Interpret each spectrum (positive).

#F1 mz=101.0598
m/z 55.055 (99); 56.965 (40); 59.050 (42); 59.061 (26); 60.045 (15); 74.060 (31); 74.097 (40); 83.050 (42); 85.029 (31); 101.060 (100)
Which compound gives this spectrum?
Ion C5H9O2+, likely [M+H]+ of C5H8O2; structure open. (p = 0.94). It comes off at 483 s.
Ranked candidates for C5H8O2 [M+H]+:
Acetylacetone, CC(=O)CC(C)=O: 0.21
Gamma-Valerolactone, CC1CCC(=O)O1: 0.04
3,3-Dimethylacrylic acid, CC(C)=CC(=O)O: 0.04
Glutaraldehyde, O=CCCCC=O: 0.04
Tiglic acid, CC=C(C)C(=O)O: 0.03
none of these: 0.64
Fragment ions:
55.055: C4H7+ (CH2O2 lost)
59.050: C3H7O+ (C2H2O lost)
83.050: C5H7O+ (H2O lost)
85.029: C4H5O2+ (CH4 lost)
101.060: precursor

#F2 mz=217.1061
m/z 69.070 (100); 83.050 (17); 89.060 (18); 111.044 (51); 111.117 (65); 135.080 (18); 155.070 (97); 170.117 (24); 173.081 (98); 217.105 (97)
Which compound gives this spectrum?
Ion C10H17O5+, likely [M+H]+ of C10H16O5; structure open. (p = 0.84). It comes off at 467 s.
Ranked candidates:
Lactone G (AA-DEG), O=C1CCCCC(=O)OCCOCCO1 as [M+H]+: 0.30
bis(2-hydroxyethyl) hexanedioate, O=C(CCCCC(=O)OCCO)OCCO as [M+H-H2O]+: 0.10
6-[2-(2-hydroxyethoxy)ethoxy]-6-oxohexanoic acid, O=C(O)CCCCC(=O)OCCOCCO as [M+H-H2O]+: 0.03
none of these: 0.57
Fragment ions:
69.070: C5H9+
83.050: C5H7O+
89.060: C4H9O2+
111.044: C6H7O2+
111.117: C8H15+
135.080: C9H11O+ (CH6O4 lost)
155.070: C8H11O3+ (C2H6O2 lost)
173.081: C8H13O4+ (C2H4O lost)
217.105: precursor

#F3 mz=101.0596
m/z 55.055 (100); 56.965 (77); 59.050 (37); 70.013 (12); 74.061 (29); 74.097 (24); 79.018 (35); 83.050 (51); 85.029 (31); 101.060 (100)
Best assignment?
Ion C5H9O2+, likely [M+H]+ of C5H8O2; structure open. (p = 0.97). It comes off at 458 s.
Ranked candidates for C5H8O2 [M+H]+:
Acetylacetone, CC(=O)CC(C)=O: 0.35
4-Oxopentanal, CC(=O)CCC=O: 0.10
Glutaraldehyde, O=CCCCC=O: 0.09
none of these: 0.46
Fragment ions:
55.055: C4H7+ (CH2O2 lost)
59.050: C3H7O+ (C2H2O lost)
83.050: C5H7O+ (H2O lost)
85.029: C4H5O2+ (CH4 lost)
101.060: precursor

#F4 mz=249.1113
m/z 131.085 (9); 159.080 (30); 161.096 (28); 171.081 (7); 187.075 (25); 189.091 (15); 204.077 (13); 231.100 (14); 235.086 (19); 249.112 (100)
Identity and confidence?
Composition C14H17O4+; not identified further. (p = 1.00). It comes off at 458 s.
Fragment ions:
131.085: C10H11+
159.080: C11H11O+ (C3H6O3 lost)
161.096: C11H13O+ (C3H4O3 lost)
171.081: C12H11O+ (C2H6O3 lost)
187.075: C12H11O2+ (C2H6O2 lost)
189.091: C12H13O2+ (C2H4O2 lost)
204.077: C12H12O3+•
231.100: C14H15O3+ (H2O lost)
249.112: precursor

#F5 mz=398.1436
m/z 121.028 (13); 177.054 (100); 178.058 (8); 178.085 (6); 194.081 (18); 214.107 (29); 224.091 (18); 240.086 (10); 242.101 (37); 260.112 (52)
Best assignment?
Composition C18H24NO9+; not identified further. Likely class: Carboxylic acids and derivatives. (p = 1.00). It comes off at 483 s.
Fragment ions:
121.028: C7H5O2+
177.054: C10H9O3+
178.085: C10H12NO2+
194.081: C10H12NO3+
214.107: C10H16NO4+
224.091: C11H14NO4+
240.086: C11H14NO5+
242.101: C11H16NO5+
260.112: C11H18NO6+

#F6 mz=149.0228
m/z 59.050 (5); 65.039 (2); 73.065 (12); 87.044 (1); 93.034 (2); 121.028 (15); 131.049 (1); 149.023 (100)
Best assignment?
Composition C8H5O3+; not identified further. (p = 1.00). It comes off at 499 s.
Fragment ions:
65.039: C5H5+ (C3O3 lost)
93.034: C6H5O+ (C2O2 lost)
121.028: C7H5O2+ (CO lost)
149.023: precursor

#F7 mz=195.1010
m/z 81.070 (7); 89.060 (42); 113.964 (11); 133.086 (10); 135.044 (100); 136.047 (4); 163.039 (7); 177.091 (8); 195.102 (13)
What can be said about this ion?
Composition C11H15O3+; not identified further. (p = 1.00). It comes off at 492 s.
Fragment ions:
81.070: C6H9+
135.044: C8H7O2+ (C3H8O lost)
177.091: C11H13O2+ (H2O lost)
195.102: precursor

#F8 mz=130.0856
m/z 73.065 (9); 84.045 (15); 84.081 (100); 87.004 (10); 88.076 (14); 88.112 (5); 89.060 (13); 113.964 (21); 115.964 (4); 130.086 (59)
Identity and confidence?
Ion C6H12NO2+, likely [M+H]+ of C6H11NO2; structure open. Likely class: Carboxylic acids and derivatives. (p = 0.98). It comes off at 491 s.
Ranked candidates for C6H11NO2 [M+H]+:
Pipecolic acid, O=C(O)C1CCCCN1: 0.19
cycloleucine, NC1(C(=O)O)CCCC1: 0.07
N-Methyl-L-proline, CN1CCCC1C(=O)O: 0.04
2-iminohexanoic acid, CCCCC(=N)C(=O)O: 0.04
none of these: 0.66
Fragment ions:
73.065: C4H9O+ (C2H3NO lost)
84.045: C4H6NO+ (C2H6O lost)
84.081: C5H10N+ (CH2O2 lost)
88.076: C4H10NO+ (C2H2O lost)
89.060: C4H9O2+ (C2H3N lost)
130.086: precursor

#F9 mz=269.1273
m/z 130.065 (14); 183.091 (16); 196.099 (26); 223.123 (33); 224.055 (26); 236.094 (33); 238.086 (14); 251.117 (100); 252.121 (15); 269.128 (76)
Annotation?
Ion C16H17N2O2+, likely [M+H]+ of C16H16N2O2; structure open. (p = 0.86). It comes off at 448 s.
Ranked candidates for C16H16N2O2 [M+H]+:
Rugulovasine B, CNC1Cc2c[nH]c3cccc(c23)C12C=C(C)C(=O)O2: 0.48
CC1=CC2(O)c3cccc4[nH]cc(c34)CC2N(C)C1=O: 0.17
none of these: 0.35
Fragment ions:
130.065: C9H8N+
183.091: C12H11N2+ (C4H6O2 lost)
196.099: C13H12N2+•
223.123: C15H15N2+ (CH2O2 lost)
236.094: C15H12N2O+•
238.086: C15H12NO2+ (CH5N lost)
251.117: C16H15N2O+ (H2O lost)
269.128: precursor

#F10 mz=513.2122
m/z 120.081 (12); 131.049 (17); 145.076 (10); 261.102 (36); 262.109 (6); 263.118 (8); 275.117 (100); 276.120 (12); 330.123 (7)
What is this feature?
Ion C29H29N4O5+, likely [M+H]+ of C29H28N4O5; structure open. Likely class: Carboxylic acids and derivatives. (p = 0.96). It comes off at 504 s.
Fragment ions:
120.081: C8H10N+
131.049: C9H7O+
145.076: C9H9N2+
261.102: C17H13N2O+
263.118: C17H15N2O+
275.117: C18H15N2O+
330.123: C20H16N3O2+

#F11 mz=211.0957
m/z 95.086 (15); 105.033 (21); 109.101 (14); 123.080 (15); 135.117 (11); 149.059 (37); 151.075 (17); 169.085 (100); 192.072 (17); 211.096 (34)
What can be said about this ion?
Ion C11H15O4+, likely [M+H]+ of C11H14O4; structure open. (p = 0.92). It comes off at 472 s.
Fragment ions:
95.086: C7H11+
105.033: C7H5O+
109.101: C8H13+
123.080: C8H11O+ (C3H4O3 lost)
149.059: C9H9O2+ (C2H6O2 lost)
151.075: C9H11O2+ (C2H4O2 lost)
169.085: C9H13O3+ (C2H2O lost)
211.096: precursor

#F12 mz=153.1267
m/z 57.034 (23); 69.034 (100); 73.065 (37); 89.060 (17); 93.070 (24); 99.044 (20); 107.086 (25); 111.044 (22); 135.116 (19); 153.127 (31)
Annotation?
Composition C10H17O+; not identified further. (p = 1.00). It comes off at 498 s.
Fragment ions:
57.034: C3H5O+ (C7H12 lost)
69.034: C4H5O+ (C6H12 lost)
73.065: C4H9O+ (C6H8 lost)
93.070: C7H9+ (C3H8O lost)
107.086: C8H11+ (C2H6O lost)
135.116: C10H15+ (H2O lost)
153.127: precursor

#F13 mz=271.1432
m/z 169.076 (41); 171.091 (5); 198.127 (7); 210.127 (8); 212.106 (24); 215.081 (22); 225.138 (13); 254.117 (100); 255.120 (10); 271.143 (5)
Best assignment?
Ion C16H19N2O2+, likely [M+H]+ of C16H18N2O2; structure open. (p = 0.88). It comes off at 465 s.
Ranked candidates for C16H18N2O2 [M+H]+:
clavicipitic acid, CC(C)=CC1NC(C(=O)O)Cc2c[nH]c3cccc1c23: 0.24
CC1=CCc2cccc3[nH]cc(c23)CC(C(=O)O)NC1: 0.05
CC(C)=CCc1cccc2c(CC(=N)C(=O)O)c[nH]c12 (in silico): 0.05
C=C(C)C=Cc1cccc2[nH]cc(CC(N)C(=O)O)c12: 0.04
none of these: 0.62
Fragment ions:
169.076: C11H9N2+
171.091: C11H11N2+
198.127: C14H16N+ (C2H3NO2 lost)
210.127: C15H16N+ (CH3NO2 lost)
212.106: C14H14NO+ (C2H5NO lost)
215.081: C12H11N2O2+ (C4H8 lost)
225.138: C15H17N2+ (CH2O2 lost)
254.117: C16H16NO2+ (NH3 lost)
271.143: precursor

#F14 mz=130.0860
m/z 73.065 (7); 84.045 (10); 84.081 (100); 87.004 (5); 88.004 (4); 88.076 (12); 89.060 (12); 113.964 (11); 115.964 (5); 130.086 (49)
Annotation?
Ion C6H12NO2+, likely [M+H]+ of C6H11NO2; structure open. Likely class: Carboxylic acids and derivatives. (p = 0.98). It comes off at 501 s.
Ranked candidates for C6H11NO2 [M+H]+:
Pipecolic acid, O=C(O)C1CCCCN1: 0.19
cycloleucine, NC1(C(=O)O)CCCC1: 0.07
N-Methyl-L-proline, CN1CCCC1C(=O)O: 0.04
2-iminohexanoic acid, CCCCC(=N)C(=O)O: 0.04
none of these: 0.66
Fragment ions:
73.065: C4H9O+ (C2H3NO lost)
84.045: C4H6NO+ (C2H6O lost)
84.081: C5H10N+ (CH2O2 lost)
88.076: C4H10NO+ (C2H2O lost)
89.060: C4H9O2+ (C2H3N lost)
130.086: precursor

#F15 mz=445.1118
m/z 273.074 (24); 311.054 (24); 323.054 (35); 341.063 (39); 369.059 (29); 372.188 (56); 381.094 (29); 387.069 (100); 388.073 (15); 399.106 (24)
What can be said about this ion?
Ion C22H21O10+, likely [M+H]+ of C22H20O10; structure open. (p = 0.93). It comes off at 480 s.
Fragment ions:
273.074: C15H13O5+
311.054: C17H11O6+
323.054: C18H11O6+
369.059: C19H13O8+ (C3H8O2 lost)
387.069: C19H15O9+ (C3H6O lost)
399.106: C21H19O8+ (CH2O2 lost)

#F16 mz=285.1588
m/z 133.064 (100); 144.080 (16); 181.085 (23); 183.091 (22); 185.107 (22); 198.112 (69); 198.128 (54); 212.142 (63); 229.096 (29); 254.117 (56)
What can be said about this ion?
Ion C17H21N2O2+, likely [M+H]+ of C17H20N2O2; structure open. (p = 0.93). It comes off at 471 s.
Ranked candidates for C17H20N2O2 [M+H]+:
Penipaline A, CC(C)=CCc1cccc2c3c([nH]c12)CNC(C(=O)O)C3: 0.36
CC(C)=CC1c2cccc3[nH]cc(c23)CC(C(=O)O)N1C (in silico): 0.04
none of these: 0.60
Fragment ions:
133.064: C9H9O+
144.080: C10H10N+
183.091: C12H11N2+
185.107: C12H13N2+
198.128: C14H16N+ (C3H5NO2 lost)
212.142: C15H18N+ (C2H3NO2 lost)
229.096: C13H13N2O2+ (C4H8 lost)
254.117: C16H16NO2+ (CH5N lost)

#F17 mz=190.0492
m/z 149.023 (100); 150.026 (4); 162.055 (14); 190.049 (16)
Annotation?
Composition C10H8NO3+; not identified further. (p = 0.99). It comes off at 495 s.
Fragment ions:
149.023: C8H5O3+ (C2H3N lost)
162.055: C9H8NO2+ (CO lost)
190.049: precursor

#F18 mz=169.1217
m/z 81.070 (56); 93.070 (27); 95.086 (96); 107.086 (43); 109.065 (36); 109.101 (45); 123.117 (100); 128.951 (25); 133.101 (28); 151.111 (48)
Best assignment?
Composition C10H17O2+; not identified further. (p = 1.00). It comes off at 484 s.
Fragment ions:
81.070: C6H9+ (C4H8O2 lost)
93.070: C7H9+ (C3H8O2 lost)
95.086: C7H11+ (C3H6O2 lost)
107.086: C8H11+ (C2H6O2 lost)
109.065: C7H9O+ (C3H8O lost)
109.101: C8H13+ (C2H4O2 lost)
123.117: C9H15+ (CH2O2 lost)
133.101: C10H13+ (2 H2O lost)
151.111: C10H15O+ (H2O lost)

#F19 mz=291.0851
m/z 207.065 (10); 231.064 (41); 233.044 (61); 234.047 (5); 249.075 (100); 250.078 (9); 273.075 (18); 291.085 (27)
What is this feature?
[M+H]+ of Fonsecin (C15H14O6); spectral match. COc1cc(O)cc2cc3c(c(O)c12)C(=O)CC(C)(O)O3 Isomers are not excluded. (Naphthopyrans). It comes off at 507 s.
Fragment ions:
207.065: C11H11O4+ (C4H4O2 lost)
231.064: C13H11O4+ (C2H4O2 lost)
233.044: C12H9O5+ (C3H6O lost)
249.075: C13H13O5+ (C2H2O lost)
273.075: C15H13O5+ (H2O lost)
291.085: precursor

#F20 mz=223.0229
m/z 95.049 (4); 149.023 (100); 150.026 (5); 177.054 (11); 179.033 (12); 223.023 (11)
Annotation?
Ion C10H7O6+, likely [M+H]+ of C10H6O6; structure open. (p = 0.86). It comes off at 497 s.
Fragment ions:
149.023: C8H5O3+ (C2H2O3 lost)
179.033: C9H7O4+ (CO2 lost)
223.023: precursor

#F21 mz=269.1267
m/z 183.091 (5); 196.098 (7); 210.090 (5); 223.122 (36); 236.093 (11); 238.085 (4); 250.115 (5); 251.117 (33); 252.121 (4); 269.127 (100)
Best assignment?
Ion C16H17N2O2+, likely [M+H]+ of C16H16N2O2; structure open. (p = 0.85). It comes off at 458 s.
Ranked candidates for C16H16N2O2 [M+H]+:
Rugulovasine B, CNC1Cc2c[nH]c3cccc(c23)C12C=C(C)C(=O)O2: 0.48
CC1=CC2(O)c3cccc4[nH]cc(c34)CC2N(C)C1=O: 0.17
none of these: 0.35
Fragment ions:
183.091: C12H11N2+ (C4H6O2 lost)
196.098: C13H12N2+•
210.090: C14H12NO+ (C2H5NO lost)
223.122: C15H15N2+ (CH2O2 lost)
236.093: C15H12N2O+•
238.085: C15H12NO2+ (CH5N lost)
251.117: C16H15N2O+ (H2O lost)
269.127: precursor

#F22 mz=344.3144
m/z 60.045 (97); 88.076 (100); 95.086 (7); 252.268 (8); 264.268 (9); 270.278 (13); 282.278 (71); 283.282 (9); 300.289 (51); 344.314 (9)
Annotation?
Ion C20H42NO3+, likely [M+H]+ of C20H41NO3; structure open. (p = 0.70). It comes off at 498 s.
Ranked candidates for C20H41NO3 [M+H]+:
4-(hydroxymethyl)-2-methyl-6-tetradecyl-1,3-oxazinan-5-ol, CCCCCCCCCCCCCCC1OC(C)NC(CO)C1O: 0.39
none of these: 0.61
Fragment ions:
60.045: C2H6NO+
88.076: C4H10NO+
95.086: C7H11+
252.268: C17H34N+ (C3H8O3 lost)
264.268: C18H34N+ (C2H8O3 lost)
270.278: C17H36NO+ (C3H6O2 lost)
282.278: C18H36NO+ (C2H6O2 lost)
300.289: C18H38NO2+ (C2H4O lost)
344.314: precursor

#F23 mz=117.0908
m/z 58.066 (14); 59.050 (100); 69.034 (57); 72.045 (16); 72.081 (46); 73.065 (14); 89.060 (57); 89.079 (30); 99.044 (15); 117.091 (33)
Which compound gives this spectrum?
Composition C6H13O2+; not identified further. (p = 0.97). It comes off at 507 s.
Fragment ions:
59.050: C3H7O+ (C3H6O lost)
69.034: C4H5O+ (C2H8O lost)
73.065: C4H9O+ (C2H4O lost)
89.060: C4H9O2+ (C2H4 lost)
117.091: precursor

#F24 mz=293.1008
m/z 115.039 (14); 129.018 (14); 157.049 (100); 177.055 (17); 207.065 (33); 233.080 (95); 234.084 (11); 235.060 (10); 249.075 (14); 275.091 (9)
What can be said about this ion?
Ion C15H17O6+, likely [M+H]+ of C15H16O6; structure open. (p = 0.92). It comes off at 472 s.
Fragment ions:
115.039: C5H7O3+
129.018: C5H5O4+
157.049: C7H9O4+
177.055: C10H9O3+
207.065: C11H11O4+ (C4H6O2 lost)
233.080: C13H13O4+ (C2H4O2 lost)
235.060: C12H11O5+ (C3H6O lost)
249.075: C13H13O5+ (C2H4O lost)
275.091: C15H15O5+ (H2O lost)

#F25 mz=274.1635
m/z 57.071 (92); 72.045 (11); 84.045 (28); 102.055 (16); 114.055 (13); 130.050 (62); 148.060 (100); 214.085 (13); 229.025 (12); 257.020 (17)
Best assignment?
Ion C13H24NO5+, likely [M+H]+ of C13H23NO5; structure open. Likely class: Carboxylic acids and derivatives. (p = 0.98). It comes off at 489 s.
Ranked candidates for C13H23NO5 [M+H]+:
Glu-C8:0, CCCCCCCC(=O)NC(CCC(=O)O)C(=O)O: 0.10
none of these: 0.90
Fragment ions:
57.071: C4H9+
72.045: C3H6NO+
84.045: C4H6NO+
102.055: C4H8NO2+
114.055: C5H8NO2+
130.050: C5H8NO3+
148.060: C5H10NO4+

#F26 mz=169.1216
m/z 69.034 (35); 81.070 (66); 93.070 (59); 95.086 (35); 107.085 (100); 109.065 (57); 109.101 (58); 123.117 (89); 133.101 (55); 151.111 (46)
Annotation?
Composition C10H17O2+; not identified further. (p = 1.00). It comes off at 455 s.
Fragment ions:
69.034: C4H5O+
81.070: C6H9+ (C4H8O2 lost)
93.070: C7H9+ (C3H8O2 lost)
95.086: C7H11+ (C3H6O2 lost)
107.085: C8H11+ (C2H6O2 lost)
109.065: C7H9O+ (C3H8O lost)
109.101: C8H13+ (C2H4O2 lost)
123.117: C9H15+ (CH2O2 lost)
133.101: C10H13+ (2 H2O lost)
151.111: C10H15O+ (H2O lost)

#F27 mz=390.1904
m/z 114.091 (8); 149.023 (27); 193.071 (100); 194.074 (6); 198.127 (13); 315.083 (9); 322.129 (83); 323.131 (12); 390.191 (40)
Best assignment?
Level 3: C22H23N5O2 | [M+H]+ | Roquefortine C or isomer | C=CC(C)(C)C12CC3C(O)=NC(=Cc4cnc[nH]4)C(=O)N3C1Nc1ccccc12. Compound class: Organoheterocyclic compounds > Indoles and derivatives. It comes off at 478 s.
Fragment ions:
193.071: C8H9N4O2+
198.127: C14H16N+
322.129: C17H16N5O2+ (C5H8 lost)
390.191: precursor

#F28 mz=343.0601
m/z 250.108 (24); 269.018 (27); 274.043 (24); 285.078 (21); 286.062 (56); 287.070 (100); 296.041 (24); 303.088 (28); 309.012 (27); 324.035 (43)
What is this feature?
No confident match or formula. It comes off at 458 s.

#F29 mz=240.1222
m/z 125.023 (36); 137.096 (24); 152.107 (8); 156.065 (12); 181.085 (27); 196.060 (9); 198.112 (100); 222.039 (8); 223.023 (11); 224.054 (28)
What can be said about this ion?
Level 3: C12H17NO4 | [M+H]+ | N-[1-(4-methoxy-6-oxopyran-2-yl)-2-methylpropyl]acetamide or isomer | COc1cc(C(NC(C)=O)C(C)C)oc(=O)c1. It comes off at 466 s.
Fragment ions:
125.023: C6H5O3+
137.096: C9H13O+
152.107: C9H14NO+ (C3H4O3 lost)
156.065: C7H10NO3+ (C5H8O lost)
181.085: C10H13O3+ (C2H5NO lost)
198.112: C10H16NO3+ (C2H2O lost)

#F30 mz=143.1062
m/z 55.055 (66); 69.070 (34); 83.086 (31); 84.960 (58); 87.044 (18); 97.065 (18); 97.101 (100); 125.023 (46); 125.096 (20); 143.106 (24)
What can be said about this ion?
Ion C8H15O2+, likely [M+H]+ of C8H14O2; structure open. (p = 0.94). It comes off at 466 s.
Ranked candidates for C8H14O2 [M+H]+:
CCCC1CCCC(=O)O1: 0.06
6-ethyl-3-methyloxan-2-one, CCC1CCC(C)C(=O)O1: 0.04
3,3-dimethyl-4-propyloxetan-2-one, CCCC1OC(=O)C1(C)C: 0.03
none of these: 0.87
Fragment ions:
55.055: C4H7+ (C4H8O2 lost)
69.070: C5H9+ (C3H6O2 lost)
83.086: C6H11+ (C2H4O2 lost)
87.044: C4H7O2+ (C4H8 lost)
97.065: C6H9O+ (C2H6O lost)
97.101: C7H13+ (CH2O2 lost)
125.096: C8H13O+ (H2O lost)
143.106: precursor

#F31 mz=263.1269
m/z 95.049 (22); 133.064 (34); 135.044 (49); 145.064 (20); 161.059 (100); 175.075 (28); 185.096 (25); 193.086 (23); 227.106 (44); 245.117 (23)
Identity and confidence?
Composition C15H19O4+; not identified further. (p = 1.00). It comes off at 499 s.
Fragment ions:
95.049: C6H7O+
133.064: C9H9O+
135.044: C8H7O2+
145.064: C10H9O+
161.059: C10H9O2+
175.075: C11H11O2+ (C4H8O2 lost)
185.096: C13H13O+ (C2H6O3 lost)
193.086: C11H13O3+ (C4H6O lost)
227.106: C15H15O2+ (2 H2O lost)
245.117: C15H17O3+ (H2O lost)

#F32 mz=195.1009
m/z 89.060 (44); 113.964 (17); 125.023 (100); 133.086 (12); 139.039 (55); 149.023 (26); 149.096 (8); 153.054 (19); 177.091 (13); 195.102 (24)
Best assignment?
Composition C11H15O3+; not identified further. (p = 1.00). It comes off at 502 s.
Fragment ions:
125.023: C6H5O3+ (C5H10 lost)
139.039: C7H7O3+ (C4H8 lost)
149.096: C10H13O+ (CH2O2 lost)
153.054: C8H9O3+ (C3H6 lost)
177.091: C11H13O2+ (H2O lost)
195.102: precursor

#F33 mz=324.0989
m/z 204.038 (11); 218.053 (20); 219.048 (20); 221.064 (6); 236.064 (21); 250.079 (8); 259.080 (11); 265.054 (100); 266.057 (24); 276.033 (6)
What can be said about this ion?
No confident match or formula. It comes off at 463 s.

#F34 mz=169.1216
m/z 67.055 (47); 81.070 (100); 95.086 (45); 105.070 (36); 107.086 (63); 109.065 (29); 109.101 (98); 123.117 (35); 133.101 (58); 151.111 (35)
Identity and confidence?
Composition C10H17O2+; not identified further. (p = 1.00). It comes off at 494 s.
Fragment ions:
67.055: C5H7+
81.070: C6H9+ (C4H8O2 lost)
95.086: C7H11+ (C3H6O2 lost)
105.070: C8H9+ (C2H8O2 lost)
107.086: C8H11+ (C2H6O2 lost)
109.065: C7H9O+ (C3H8O lost)
109.101: C8H13+ (C2H4O2 lost)
123.117: C9H15+ (CH2O2 lost)
133.101: C10H13+ (2 H2O lost)
151.111: C10H15O+ (H2O lost)

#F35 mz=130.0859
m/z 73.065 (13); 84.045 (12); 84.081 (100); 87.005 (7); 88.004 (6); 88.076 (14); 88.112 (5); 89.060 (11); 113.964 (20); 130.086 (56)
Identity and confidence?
Ion C6H12NO2+, likely [M+H]+ of C6H11NO2; structure open. Likely class: Carboxylic acids and derivatives. (p = 0.97). It comes off at 480 s.
Ranked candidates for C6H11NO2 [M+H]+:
Pipecolic acid, O=C(O)C1CCCCN1: 0.19
cycloleucine, NC1(C(=O)O)CCCC1: 0.07
N-Methyl-L-proline, CN1CCCC1C(=O)O: 0.04
2-iminohexanoic acid, CCCCC(=N)C(=O)O: 0.04
none of these: 0.66
Fragment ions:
73.065: C4H9O+ (C2H3NO lost)
84.045: C4H6NO+ (C2H6O lost)
84.081: C5H10N+ (CH2O2 lost)
88.076: C4H10NO+ (C2H2O lost)
89.060: C4H9O2+ (C2H3N lost)
130.086: precursor

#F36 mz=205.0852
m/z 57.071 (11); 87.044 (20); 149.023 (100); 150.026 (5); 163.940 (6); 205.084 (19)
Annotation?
Composition C12H13O3+; not identified further. (p = 1.00). It comes off at 488 s.
Fragment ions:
57.071: C4H9+
87.044: C4H7O2+
149.023: C8H5O3+ (C4H8 lost)
205.084: precursor

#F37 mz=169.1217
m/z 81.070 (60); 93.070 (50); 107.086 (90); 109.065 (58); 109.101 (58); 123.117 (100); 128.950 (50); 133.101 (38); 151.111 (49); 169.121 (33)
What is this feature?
Composition C10H17O2+; not identified further. (p = 1.00). It comes off at 470 s.
Fragment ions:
81.070: C6H9+ (C4H8O2 lost)
93.070: C7H9+ (C3H8O2 lost)
107.086: C8H11+ (C2H6O2 lost)
109.065: C7H9O+ (C3H8O lost)
109.101: C8H13+ (C2H4O2 lost)
123.117: C9H15+ (CH2O2 lost)
133.101: C10H13+ (2 H2O lost)
151.111: C10H15O+ (H2O lost)
169.121: precursor

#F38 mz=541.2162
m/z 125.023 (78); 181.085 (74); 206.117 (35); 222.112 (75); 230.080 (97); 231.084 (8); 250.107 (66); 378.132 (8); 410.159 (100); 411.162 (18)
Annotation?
Composition C28H33N2O9+; not identified further. (p = 0.95). It comes off at 509 s.
Fragment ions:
125.023: C6H5O3+
181.085: C10H13O3+
206.117: C12H16NO2+
222.112: C12H16NO3+
230.080: C13H12NO3+
250.107: C13H16NO4+
378.132: C22H20NO5+
410.159: C23H24NO6+

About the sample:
Listed for the study as a whole: Bacteria, Fungi
MS platform: Q Exactive Plus
Sample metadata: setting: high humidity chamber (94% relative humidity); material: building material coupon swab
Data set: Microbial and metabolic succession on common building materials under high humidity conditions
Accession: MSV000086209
